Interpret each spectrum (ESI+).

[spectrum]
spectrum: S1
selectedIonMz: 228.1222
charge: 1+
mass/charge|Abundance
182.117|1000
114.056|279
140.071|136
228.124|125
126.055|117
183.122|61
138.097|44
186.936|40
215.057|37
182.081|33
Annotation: C11H18NO4+; most likely C11H17NO4 as [M+H]+. No structure assigned. Likely class: Carboxylic acids and derivatives. Confidence 0.95. Retention time: 209 s.
Possible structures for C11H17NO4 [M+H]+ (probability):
  2-(2,6-dioxopiperidin-1-yl)-4-methylpentanoic acid, CC(C)CC(C(=O)O)N1C(=O)CCCC1=O 0.14
  2-(2,6-dioxopiperidin-1-yl)-3-methylpentanoic acid, CCC(C)C(C(=O)O)N1C(=O)CCCC1=O 0.14
  2-(2,6-dioxopiperidin-1-yl)hexanoic acid, CCCCC(C(=O)O)N1C(=O)CCCC1=O 0.08
  not listed 0.64
Annotated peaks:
  m/z 114.056 C5H8NO2+
  m/z 126.055 C6H8NO2+
  m/z 140.071 C7H10NO2+
  m/z 182.117 C10H16NO2+
  m/z 228.124 C11H18NO4+ precursor

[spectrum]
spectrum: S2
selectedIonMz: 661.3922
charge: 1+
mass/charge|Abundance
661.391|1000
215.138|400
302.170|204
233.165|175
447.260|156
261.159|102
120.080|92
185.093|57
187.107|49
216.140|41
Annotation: C33H53N6O8+; most likely C33H52N6O8 as [M+H]+. No structure assigned. Confidence 0.95. Retention time: 217 s.
Possible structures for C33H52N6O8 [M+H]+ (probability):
  CC(C)CC(NC(=O)C(N)Cc1ccccc1)C(=O)NC(C(=O)NC(CO)C(=O)N1CCCC1C(=O)NC(C(=O)O)C(C)C)C(C)C (in silico) 0.09
  CCC(C)C(NC(=O)C(N)Cc1ccccc1)C(=O)NC(C(=O)NC(CO)C(=O)N1CCCC1C(=O)NC(C(=O)O)C(C)C)C(C)C (in silico) 0.05
  not listed 0.86
Annotated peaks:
  m/z 120.080 C8H10N+
  m/z 187.107 C8H15N2O3+
  m/z 215.138 C10H19N2O3+
  m/z 233.165 C14H21N2O+
  m/z 261.159 C15H21N2O2+
  m/z 302.170 C13H24N3O5+
  m/z 447.260 C23H35N4O5+
  m/z 661.391 C33H53N6O8+ precursor

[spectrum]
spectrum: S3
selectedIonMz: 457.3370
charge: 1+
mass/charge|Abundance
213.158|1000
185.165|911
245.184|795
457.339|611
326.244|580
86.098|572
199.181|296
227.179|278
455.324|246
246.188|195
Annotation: C23H45N4O5+; most likely C23H44N4O5 as [M+H]+. No structure assigned. Confidence 0.95. Retention time: 223 s.
Annotated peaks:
  m/z 185.165 C10H21N2O+
  m/z 199.181 C11H23N2O+
  m/z 213.158 C11H21N2O2+
  m/z 227.179 C17H23+
  m/z 245.184 C12H25N2O3+
  m/z 326.244 C17H32N3O3+
  m/z 457.339 C23H45N4O5+ precursor

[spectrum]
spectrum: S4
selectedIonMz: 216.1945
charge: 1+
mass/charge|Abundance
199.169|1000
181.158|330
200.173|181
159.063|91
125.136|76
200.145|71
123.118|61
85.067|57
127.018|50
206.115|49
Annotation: Ion formula C12H26NO2+; adduct and structure open. Confidence 0.97. Retention time: 339 s.
Annotated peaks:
  m/z 181.158 C12H21O+
  m/z 199.169 C12H23O2+

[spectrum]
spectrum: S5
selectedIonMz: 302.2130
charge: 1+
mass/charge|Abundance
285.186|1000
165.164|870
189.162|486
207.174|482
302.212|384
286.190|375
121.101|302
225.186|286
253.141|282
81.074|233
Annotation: Ion formula C16H32NO2S+; adduct and structure open. Confidence 0.97. Retention time: 364 s.
Annotated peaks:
  m/z 121.101 C9H13+
  m/z 165.164 C12H21+
  m/z 189.162 C14H21+
  m/z 207.174 C14H23O+
  m/z 225.186 C14H25O2+
  m/z 285.186 C16H29O2S+
  m/z 302.212 C16H32NO2S+ precursor

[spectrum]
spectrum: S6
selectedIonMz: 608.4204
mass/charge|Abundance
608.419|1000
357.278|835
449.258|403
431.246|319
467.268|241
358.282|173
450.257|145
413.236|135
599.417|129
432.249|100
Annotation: Not annotated. Retention time: 417 s.

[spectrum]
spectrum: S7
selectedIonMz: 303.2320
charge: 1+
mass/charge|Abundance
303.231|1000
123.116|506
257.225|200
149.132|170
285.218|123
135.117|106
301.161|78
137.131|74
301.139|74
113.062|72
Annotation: Ion formula C20H31O2+; adduct and structure open. Confidence 1.00. Retention time: 557 s.
Possible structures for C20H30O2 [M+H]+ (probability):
  C=CC1(C)C=C2CCC3C(C)(C(=O)O)CCCC3(C)C2CC1 0.14
  (5xi,9xi,13alpha)-Pimara-7,15-dien-18-oic acid, C=CC1(C)CCC2C(=CCC3C(C)(C(=O)O)CCCC23C)C1 0.05
  not listed 0.81
Annotated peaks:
  m/z 123.116 C9H15+
  m/z 135.117 C10H15+
  m/z 137.131 C10H17+
  m/z 149.132 C11H17+
  m/z 257.225 C19H29+
  m/z 303.231 C20H31O2+ precursor

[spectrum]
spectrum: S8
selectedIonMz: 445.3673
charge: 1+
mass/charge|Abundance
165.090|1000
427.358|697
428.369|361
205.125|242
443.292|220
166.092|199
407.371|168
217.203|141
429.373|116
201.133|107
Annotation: Ion formula C29H49O3+; adduct and structure open. Confidence 0.96. Retention time: 672 s.
Annotated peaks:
  m/z 165.090 C10H13O2+
  m/z 427.358 C29H47O2+

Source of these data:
Organism: Mus musculus
Acquired on: maXis
Preparation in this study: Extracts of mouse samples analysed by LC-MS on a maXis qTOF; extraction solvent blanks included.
Genotype: Pigr knockout
Model: STAM
Study: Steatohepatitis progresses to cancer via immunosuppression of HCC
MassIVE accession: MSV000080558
